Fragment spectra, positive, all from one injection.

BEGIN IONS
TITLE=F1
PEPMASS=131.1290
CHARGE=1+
60.0560 36
70.0654 20
72.0810 100 C4H10N+ (loss of CH5N3)
86.0965 30
97.0760 6
114.1026 32 C5H12N3+ (loss of NH3)
131.1292 17 C5H15N4+ (precursor)
END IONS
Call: Tentative: Agmatine (C5H14N4, [M+H]+), N=C(N)NCCCCN, or a close isomer. Belongs to Organonitrogen compounds. Retention time: 0.2 min.

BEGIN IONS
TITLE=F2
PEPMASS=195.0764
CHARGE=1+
90.0550 6 C3H8NO2+
102.0550 10 C4H8NO2+ (loss of C5H3NO)
149.0710 100 C8H9N2O+ (loss of CH2O2)
195.0765 77 C9H11N2O3+ (precursor)
END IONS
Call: C9H11N2O3+; most likely C9H10N2O3 as [M+H]+. No structure assigned. Confidence 0.80. Retention time: 0.3 min.

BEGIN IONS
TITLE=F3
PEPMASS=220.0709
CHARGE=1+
72.0811 6 C4H10N+
86.0965 25 C5H12N+
87.0441 6
128.0707 7
132.0655 5
142.0498 6
158.0450 10
160.0605 4
160.9976 100 C3H7NaO4P+ (loss of C3H9N)
172.0605 17
174.0760 4
188.0918 39
202.0707 6
202.1079 10
220.0709 22 C6H16NNaO4P+ (precursor)
END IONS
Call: The ion is C6H16NNaO4P+. Another ion of the same compound would help confirm this. Confidence 0.98. Retention time: 0.3 min.

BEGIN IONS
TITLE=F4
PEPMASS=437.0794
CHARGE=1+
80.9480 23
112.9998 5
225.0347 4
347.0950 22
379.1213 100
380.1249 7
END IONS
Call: Not annotated. Retention time: 0.3 min.

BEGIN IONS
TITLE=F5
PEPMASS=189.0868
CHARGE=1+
56.0499 18 C3H6N+
58.0655 9 C3H8N+
70.0654 4 C4H8N+
72.0810 27 C4H10N+
102.0549 100 C4H8NO2+ (loss of C3H5NO2)
114.0549 4 C5H8NO2+ (loss of C2H5NO2)
118.0862 8 C5H12NO2+ (loss of C2HNO2)
132.0655 4 C5H10NO3+ (loss of C2H3NO)
143.0815 8 C6H11N2O2+ (loss of CH2O2)
144.1018 5
189.0866 17 C7H13N2O4+ (precursor)
END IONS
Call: The ion is C7H13N2O4+. Class: Carboxylic acids and derivatives. May be an in-source fragment. Confidence 1.00. Retention time: 0.3 min.

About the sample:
Source given for the study: environmental samples
Mass spectrometer: Q Exactive
Preparation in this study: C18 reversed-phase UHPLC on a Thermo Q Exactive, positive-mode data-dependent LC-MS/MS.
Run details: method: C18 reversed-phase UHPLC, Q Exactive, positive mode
Title: EMP 500 Metabolomics
Tags: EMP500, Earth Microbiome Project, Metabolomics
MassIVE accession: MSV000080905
